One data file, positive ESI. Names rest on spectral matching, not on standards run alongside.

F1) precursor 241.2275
55.0548 6 [C4H7+]
57.0704 10 [C4H9+]
61.0401 12
67.0546 3 [C5H7+]
69.0702 13 [C5H9+]
71.0859 7 [C5H11+]
73.0400 54 [C2H5N2O+]
81.0701 5 [C6H9+]
83.0857 11 [C6H11+]
95.0856 5 [C7H11+]
97.0650 2
97.1013 7 [C7H13+]
107.0856 2
109.1014 3 [C8H13+]
111.1170 5 [C8H15+]
115.9797 2
121.1013 2
130.1594 4 [C8H20N+]
131.9745 3
147.1172 3
159.9694 7
177.9801 3
187.1488 4
198.2221 25 [C13H28N+ (loss of HNCO)]
199.2258 3
223.1694 3
224.2016 2
226.0812 5
241.2276 100 [precursor]
Annotation?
Likely formula C14H28N2O ([M+H]+, ion C14H29N2O+). Estimated probability 0.88. Retention 269 s.
Ranked candidates for C14H28N2O [M+H]+: 5,5-dipentyl-1,3-diazinan-2-one, CCCCCC1(CCCCC)CNC(=O)NC1, p=8%; 4-undecylimidazolidin-2-one, CCCCCCCCCCCC1CNC(=O)N1, p=8%; something else, p=84%

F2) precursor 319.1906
93.0699 4 [C7H9+]
97.1013 4 [C7H13+]
107.0857 4
109.1014 4 [C8H13+]
121.1014 3
125.0965 6 [C8H13O+]
137.0965 3
149.0964 11 [C10H13O+]
165.0913 100 [C10H13O2+]
166.0947 10
175.1121 3
177.0914 10 [C11H13O2+]
189.0915 7 [C12H13O2+]
191.1069 4
199.1127 3
203.1073 23 [C13H15O2+]
205.1227 4
255.1746 3
273.1487 5 [C17H21O3+ (loss of C2H6O)]
273.1852 4
283.1694 20 [C19H23O2+ (loss of 2 H2O)]
284.1730 5
301.1802 22 [C19H25O3+ (loss of H2O)]
302.1838 5
319.1905 8 [precursor]
Identity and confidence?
Ion formula C19H27O4+; adduct and structure open. Estimated probability 1.00. Retention 260 s.

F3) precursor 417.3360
67.0546 10 [C5H7+]
69.0702 14 [C5H9+]
81.0701 31 [C6H9+]
85.0649 9 [C5H9O+]
93.0700 16 [C7H9+]
95.0857 20 [C7H11+]
97.1015 8 [C7H13+]
99.0804 12 [C6H11O+]
105.0700 26 [C8H9+]
107.0858 19 [C8H11+]
109.1015 38 [C8H13+]
119.0859 29 [C9H11+]
120.0890 11
121.1014 15 [C9H13+]
123.1171 29 [C9H15+]
125.0964 32 [C8H13O+]
127.1119 26 [C8H15O+]
133.1015 19 [C10H13+]
135.1172 13 [C10H15+]
147.1173 12 [C11H15+]
149.0964 51 [C10H13O+]
151.1121 10 [C10H15O+]
159.1170 13 [C12H15+]
163.1481 8 [C12H19+]
169.1225 13 [C10H17O2+]
173.1329 10 [C13H17+]
189.1282 8 [C13H17O+]
215.1796 100 [C16H23+]
216.1831 14
255.2116 10 [C19H27+]
273.2212 8 [C19H29O+]
361.2732 10 [C23H37O3+ (loss of C4H8)]
363.3058 8 [C27H39+ (loss of 3 H2O)]
381.3154 13 [C27H41O+ (loss of 2 H2O)]
399.3259 15 [C27H43O2+ (loss of H2O)]
417.3364 71 [precursor]
Which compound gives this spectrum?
Ion formula C27H45O3+; adduct and structure open. Estimated probability 1.00. Retention 290 s.

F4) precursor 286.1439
69.0702 4 [C5H9+]
84.0809 4 [C5H10N+ tetrahydropyridinium (piperidine type)]
86.0965 3 [C5H12N+ (*N1CCCCC1)]
112.0759 6 [C6H10NO+ (*C(=O)N1CCCCC1)]
135.0444 19 [C8H7O2+]
143.0495 5 [C10H7O+]
171.0444 5 [C11H7O2+]
173.0601 4 [C11H9O2+ (*C=CC=Cc1ccc2c(c1)OCO2)]
201.0552 100 [C12H9O3+ (*C(=O)C=CC=Cc1ccc2c(c1)OCO2)]
202.0585 13
286.1440 83 [precursor]
Which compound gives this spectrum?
[M+H]+, C17H19NO3, O=C(C=CC=Cc1ccc2c(c1)OCO2)N1CCCCC1, Piperine [level 2]. Retention 279 s.

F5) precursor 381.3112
55.0547 5 [C4H7+]
57.0704 3
69.0703 16 [C5H9+]
70.0655 4
72.0811 59 [C4H10N+]
81.0700 7 [C6H9+]
83.0857 7 [C6H11+]
93.0699 4
95.0856 5 [C7H11+]
105.0701 5 [C8H9+]
109.1015 3
119.0856 5 [C9H11+]
121.0650 4 [C8H9O+]
121.1015 4
133.1014 5 [C10H13+]
135.0808 6 [C9H11O+]
145.1015 5 [C11H13+]
147.0808 4 [C10H11O+]
147.1172 3
149.0964 6 [C10H13O+]
151.0756 17 [C9H11O2+]
159.1170 4
163.0756 18 [C10H11O2+]
165.0915 6 [C10H13O2+]
175.1121 7 [C12H15O+]
229.1953 4
247.2057 6 [C17H27O+]
257.1907 6
275.2007 18
292.2273 27 [C18H30NO2+ (loss of C4H11NO)]
293.2307 5
346.2742 45 [C22H36NO2+ (loss of H2O + NH3)]
347.2775 13
363.3008 100 [C22H39N2O2+ (loss of H2O)]
364.3044 26
381.3112 29 [precursor]
Which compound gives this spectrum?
Likely formula C22H40N2O3 ([M+H]+, ion C22H41N2O3+). Estimated probability 0.94. Retention 249 s.

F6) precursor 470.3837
67.0546 33 [C5H7+]
69.0702 25 [C5H9+]
81.0701 83 [C6H9+]
85.0650 19 [C5H9O+]
91.0543 21 [C7H7+]
93.0700 53 [C7H9+]
95.0857 63 [C7H11+]
99.0805 37 [C6H11O+]
107.0857 45 [C8H11+]
109.1014 65 [C8H13+]
119.0858 35 [C9H11+]
121.1013 33 [C9H13+]
127.1120 47 [C8H15O+]
131.0860 22 [C10H11+]
133.1016 36 [C10H13+]
135.0808 19 [C9H11O+]
135.1172 37 [C10H15+]
137.0966 19 [C9H13O+]
145.1016 54 [C11H13+]
147.1172 34 [C11H15+]
149.0965 21 [C10H13O+]
149.1328 22 [C11H17+]
157.1014 24 [C12H13+]
159.1171 38 [C12H15+]
161.1327 29 [C12H17+]
173.1328 18 [C13H17+]
180.1021 37 [C10H14NO2+]
187.1484 25 [C14H19+]
253.1954 21 [C19H25+]
381.3157 100 [C27H41O+ (loss of H11NO4)]
382.3187 31
399.2907 40
399.3260 79 [C27H43O2+ (loss of H9NO3)]
400.2945 19
400.3280 26
417.3002 24
What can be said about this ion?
Ion formula C27H52NO5+; adduct and structure open. Estimated probability 0.97. Retention 258 s.

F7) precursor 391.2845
57.0704 9
71.0859 10
74.0967 7
81.0701 11
93.0701 7
95.0856 18 [C7H11+]
105.0701 7 [C8H9+]
107.0857 24 [C8H11+]
109.1015 10 [C8H13+]
119.0859 11 [C9H11+]
121.1015 22 [C9H13+]
123.0444 16
133.1015 13 [C10H13+]
135.1172 9 [C10H15+]
145.1015 14 [C11H13+]
147.1172 20 [C11H15+]
149.0237 65
149.1328 9 [C11H17+]
159.1170 12 [C12H15+]
161.1327 15 [C12H17+]
199.1487 9 [C15H19+]
201.1643 15 [C15H21+]
213.1642 11 [C16H21+]
215.1797 67 [C16H23+]
216.1830 14
233.1901 7
261.1850 11 [C17H25O2+]
309.2579 27 [C23H33+ (loss of CH6O4)]
319.2424 12 [C24H31+ (loss of H8O4)]
327.2686 100 [C23H35O+ (loss of CH2O2 + H2O)]
328.2720 24
337.2528 17 [C24H33O+ (loss of 3 H2O)]
355.2635 50 [C24H35O2+ (loss of 2 H2O)]
356.2669 13
373.2741 41 [C24H37O3+ (loss of H2O)]
374.2757 14
Identity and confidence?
Tentative: 12-Ketolithocholic acid (C24H38O4, [M+H]+), CC12C(=O)CC3C(CCC4CC(O)CCC43C)C1CCC2C(C)CCC(=O)O, or a close isomer. Retention 266 s.

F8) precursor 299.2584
55.0547 42 [C4H7+]
57.0704 40 [C4H9+]
67.0546 25 [C5H7+]
69.0702 96 [C5H9+]
71.0858 16 [C5H11+]
81.0700 59 [C6H9+]
83.0857 100 [C6H11+]
85.1013 16 [C6H13+]
89.0598 45
93.0701 20 [C7H9+]
95.0856 60 [C7H11+]
97.0648 18 [C6H9O+]
97.1013 95 [C7H13+]
105.0699 20 [C8H9+]
107.0857 28 [C8H11+]
109.1014 43 [C8H13+]
111.1170 48 [C8H15+]
119.0859 29 [C9H11+]
121.1014 30 [C9H13+]
123.1170 27 [C9H15+]
131.0493 25
133.0863 17
133.1015 39 [C10H13+]
135.1171 30 [C10H15+]
137.0964 16 [C9H13O+]
147.1172 37 [C11H15+]
149.1327 18 [C11H17+]
151.1120 20 [C10H15O+]
161.0599 18
161.1326 28 [C12H17+]
165.1276 17
175.1485 19
245.2266 47 [C18H29+ (loss of 3 H2O)]
263.2372 40 [C18H31O+ (loss of 2 H2O)]
280.2637 48
281.2674 27
Best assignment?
Ion formula C18H35O3+; adduct and structure open. Estimated probability 1.00. Retention 279 s.

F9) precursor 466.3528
81.0701 7 [C6H9+]
95.0856 9 [C7H11+]
97.1013 14 [C7H13+]
107.0857 4 [C8H11+]
109.1014 8 [C8H13+]
121.1015 7 [C9H13+]
143.0859 15 [C11H11+]
143.1071 5 [C8H15O2+]
145.1015 22 [C11H13+]
157.1014 6 [C12H13+]
159.1171 8 [C12H15+]
169.1014 11 [C13H13+]
171.1171 7 [C13H15+]
183.1173 5 [C14H15+]
185.1330 4 [C14H17+]
197.1330 8 [C15H17+]
213.1641 8 [C16H21+]
223.1483 6 [C17H19+]
225.1639 12 [C17H21+]
235.1694 7 [C15H23O2+]
239.1795 5 [C18H23+]
251.1796 14 [C19H23+]
253.1952 9 [C19H25+]
269.1901 8
279.2107 5
287.2007 18
295.2058 12
313.2163 21
339.2322 6
377.2840 23 [C27H37O+ (loss of H11NO4)]
378.2874 8
395.2946 100 [C27H39O2+ (loss of H9NO3)]
396.2980 30
413.3052 63 [C27H41O3+ (loss of 2 H2O + NH3)]
414.3087 20
431.3157 15 [C27H43O4+ (loss of H2O + NH3)]
Annotation?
Likely formula C27H44O5 ([M+NH4]+, ion C27H48NO5+). Likely class: Steroids and steroid derivatives. Estimated probability 0.98. Retention 284 s.
Ranked candidates for C27H44O5 [M+NH4]+: 3alpha,12alpha-Dihydroxy-7-oxo-5beta-cholestan-26-oic acid, CC(CCCC(C)C1CCC2C3C(=O)CC4CC(O)CCC4(C)C3CC(O)C12C)C(=O)O, p=15%; CC1(C)CCC(C(C)(O)C2CCC3(O)C4=CCC5CC(O)C(O)CC5(C)C4CCC23C)O1, p=4%; something else, p=81%

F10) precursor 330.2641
55.0547 12 [C4H7+]
67.0546 13 [C5H7+]
69.0339 5 [C4H5O+]
69.0703 7 [C5H9+]
71.0859 15 [C5H11+]
79.0545 6 [C6H7+]
81.0701 13 [C6H9+]
83.0857 15 [C6H11+]
93.0700 9 [C7H9+]
95.0856 9 [C7H11+]
97.1013 53 [C7H13+]
98.9843 11
99.0805 15 [C6H11O+]
107.0857 19 [C8H11+]
109.1013 9 [C8H13+]
121.1014 6 [C9H13+]
125.0964 80 [C8H13O+]
126.0998 5
133.1015 4 [C10H13+]
135.0808 9 [C9H11O+]
135.1172 8 [C10H15+]
143.1069 5 [C8H15O2+]
147.1172 5 [C11H15+]
149.1327 5 [C11H17+]
151.1120 11 [C10H15O+]
153.0914 7 [C9H13O2+]
161.1326 9 [C12H17+]
171.1018 41 [C9H15O3+]
172.1052 5
179.1433 6 [C12H19O+]
189.1126 100 [C9H17O4+]
190.1160 10
259.2058 4 [C18H27O+ (loss of H9NO3)]
277.2165 64 [C18H29O2+ (loss of 2 H2O + NH3)]
278.2199 14
295.2270 16 [C18H31O3+ (loss of H2O + NH3)]
Best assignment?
Likely formula C18H32O4 ([M+NH4]+, ion C18H36NO4+). Estimated probability 0.98. Retention 278 s.

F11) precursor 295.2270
55.0548 10 [C4H7+]
57.0704 13 [C4H9+]
67.0546 31 [C5H7+]
69.0702 24 [C5H9+]
71.0858 29 [C5H11+]
79.0545 12 [C6H7+]
81.0701 44 [C6H9+]
83.0857 15 [C6H11+]
85.0650 12 [C5H9O+]
85.1013 10 [C6H13+]
91.0543 13 [C7H7+]
93.0700 35 [C7H9+]
95.0493 11 [C6H7O+]
95.0856 46 [C7H11+]
97.1013 21 [C7H13+]
99.0806 26 [C6H11O+]
107.0857 29 [C8H11+]
109.1014 28 [C8H13+]
119.0857 18 [C9H11+]
121.1015 31 [C9H13+]
125.0963 17 [C8H13O+]
133.1015 13 [C10H13+]
135.1172 21 [C10H15+]
137.0965 26 [C9H13O+]
139.1121 13 [C9H15O+]
147.1169 16 [C11H15+]
149.1328 13 [C11H17+]
151.1120 19 [C10H15O+]
161.1328 11 [C12H17+]
165.1276 17 [C11H17O+]
179.1433 11 [C12H19O+]
189.1123 11
259.2058 14 [C18H27O+ (loss of 2 H2O)]
277.2164 93 [C18H29O2+ (loss of H2O)]
278.2199 12
295.2268 100 [precursor]
What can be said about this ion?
Ion formula C18H31O3+; adduct and structure open. Estimated probability 1.00. Retention 268 s.

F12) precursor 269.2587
55.0547 3 [C4H7+]
57.0704 7 [C4H9+]
58.0657 2
61.0401 18
69.0702 12 [C5H9+]
71.0858 5 [C5H11+]
73.0399 68 [C2H5N2O+]
81.0701 3 [C6H9+]
83.0857 14 [C6H11+]
85.1012 2
97.1013 9 [C7H13+]
111.1171 4 [C8H15+]
226.2532 6 [C15H32N+ (loss of HNCO)]
251.2007 2
269.2589 100 [precursor]
What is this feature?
Likely formula C16H32N2O ([M+H]+, ion C16H33N2O+). Estimated probability 0.80. Retention 283 s.

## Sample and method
Organism or sample type: Homo sapiens
MS platform: Q Exactive
Preparation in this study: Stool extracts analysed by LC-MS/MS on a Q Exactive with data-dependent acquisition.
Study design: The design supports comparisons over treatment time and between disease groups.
Sample: time: week 2; clinical group: ulcerative colitis; material: feces
Title: Untargeted Metabolomics Samples UCSD
